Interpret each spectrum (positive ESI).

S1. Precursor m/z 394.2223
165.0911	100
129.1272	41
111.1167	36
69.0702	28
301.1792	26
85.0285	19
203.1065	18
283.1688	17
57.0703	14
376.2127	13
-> Likely formula C21H31NO6 ([M+H]+, ion C21H32NO6+). Confidence 0.80. Retention 261 s.
Peak assignments: 376.2127 C21H30NO5+ loss of H2O | 301.1792 C19H25O3+ loss of C2H7NO3 | 283.1688 C19H23O2+ | 203.1065 C13H15O2+ | 165.0911 C10H13O2+ | 129.1272 C8H17O+ | 111.1167 C8H15+ | 85.0285 C4H5O2+ | 69.0702 C5H9+ | 57.0703 C4H9+

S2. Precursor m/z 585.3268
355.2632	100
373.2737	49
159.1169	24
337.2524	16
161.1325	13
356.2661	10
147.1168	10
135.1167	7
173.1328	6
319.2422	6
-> Likely formula C30H48O11 ([M+H]+, ion C30H49O11+). Class: Steroids and steroid derivatives. Confidence 0.72. Retention 261 s.
Peak assignments: 373.2737 C24H37O3+ | 355.2632 C24H35O2+ | 319.2422 C24H31+ | 173.1328 C13H17+ | 161.1325 C12H17+ | 159.1169 C12H15+ | 147.1168 C11H15+ | 135.1167 C10H15+
Ranked candidates for C30H48O11 [M+H]+: hyocholate 6-O-(beta-glucuronate), CC(CCC(=O)O)C1CCC2C3C(O)C(OC4OC(C(=O)O)C(O)C(O)C4O)C4CC(O)CCC4(C)C3CCC12C, p=0.08 | CC(CCC(=O)O)C1CCC2C3C(OC4OC(C(=O)O)C(O)C(O)C4O)C(O)C4CC(O)CCC4(C)C3CCC12C, p=0.06 | not listed, p=0.86

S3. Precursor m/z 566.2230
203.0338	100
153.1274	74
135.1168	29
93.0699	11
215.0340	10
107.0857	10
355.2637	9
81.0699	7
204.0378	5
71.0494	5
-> Likely formula C27H32O12 ([M+NH4]+, ion C27H36NO12+). Class: Fatty Acyls. Confidence 1.00. Retention 262 s.
Peak assignments: 215.0340 C12H7O4+ | 203.0338 C11H7O4+ | 153.1274 C10H17O+ | 135.1168 C10H15+ | 107.0857 C8H11+ | 93.0699 C7H9+ | 81.0699 C6H9+ | 71.0494 C4H7O+

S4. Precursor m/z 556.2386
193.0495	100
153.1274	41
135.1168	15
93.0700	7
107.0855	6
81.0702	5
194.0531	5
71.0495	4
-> Likely formula C26H34O12 ([M+NH4]+, ion C26H38NO12+). Class: Fatty Acyls. Confidence 0.99. Retention 260 s.
Peak assignments: 193.0495 C10H9O4+ | 153.1274 C10H17O+ | 135.1168 C10H15+ | 107.0855 C8H11+ | 93.0700 C7H9+ | 81.0702 C6H9+ | 71.0495 C4H7O+

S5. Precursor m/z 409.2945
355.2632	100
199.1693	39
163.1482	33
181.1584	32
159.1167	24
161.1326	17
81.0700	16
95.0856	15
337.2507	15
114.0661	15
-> Tentative: Muricholic acid (C24H40O5, [M+H]+), CC(CCC(=O)O)C1CCC2C3C(O)C(O)C4CC(O)CCC4(C)C3CCC12C, or a close isomer. Could also be cholic acid (CC(CCC(=O)O)C1CCC2C3C(O)CC4CC(O)CCC4(C)C3CC(O)C12C). (Lipids and lipid-like molecules > Steroids and steroid derivatives). Retention 262 s.
Peak assignments: 355.2632 C24H35O2+ loss of 3 H2O | 161.1326 C12H17+ | 159.1167 C12H15+ | 95.0856 C7H11+ | 81.0700 C6H9+

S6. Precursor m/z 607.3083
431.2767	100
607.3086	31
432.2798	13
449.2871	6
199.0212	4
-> [M+Na]+, C30H48O11, CC(CCC(=O)O)C1CCC2C3C(O)CC4CC(OC5OC(C(=O)O)C(O)C(O)C5O)CCC4(C)C3CC(O)C12C, Cholic acid glucuronide [level 2] Stereochemistry is not determined. Class: Lipids and lipid-like molecules > Steroids and steroid derivatives. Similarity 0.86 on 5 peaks. Retention 260 s.
Peak assignments: 607.3086 precursor | 449.2871 C24H42NaO6+ | 431.2767 C24H40NaO5+ | 199.0212 C6H8NaO6+

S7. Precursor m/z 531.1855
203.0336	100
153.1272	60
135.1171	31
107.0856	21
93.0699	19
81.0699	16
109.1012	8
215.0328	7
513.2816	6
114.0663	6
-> The ion is C27H31O11+. Confidence 1.00. Retention 262 s.
Peak assignments: 215.0328 C12H7O4+ | 203.0336 C11H7O4+ | 153.1272 C10H17O+ | 135.1171 C10H15+ | 109.1012 C8H13+ | 107.0856 C8H11+ | 93.0699 C7H9+ | 81.0699 C6H9+

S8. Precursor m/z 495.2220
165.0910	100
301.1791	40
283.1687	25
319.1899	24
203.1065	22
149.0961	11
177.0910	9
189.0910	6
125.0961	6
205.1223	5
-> The ion is C25H35O10+. Confidence 0.94. Retention 259 s.
Peak assignments: 319.1899 C19H27O4+ | 301.1791 C19H25O3+ | 283.1687 C19H23O2+ | 205.1223 C13H17O2+ | 203.1065 C13H15O2+ | 189.0910 C12H13O2+ | 177.0910 C11H13O2+ | 165.0910 C10H13O2+ | 149.0961 C10H13O+ | 125.0961 C8H13O+

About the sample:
Source: Homo sapiens
Instrument: Q Exactive
Preparation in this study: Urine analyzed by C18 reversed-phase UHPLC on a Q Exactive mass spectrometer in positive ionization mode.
Sample metadata: clinical group: type 1 diabetes; material: urine; method: C18 RP-UHPLC positive mode, Q Exactive
Project: SEED Grants - - Urine
Repository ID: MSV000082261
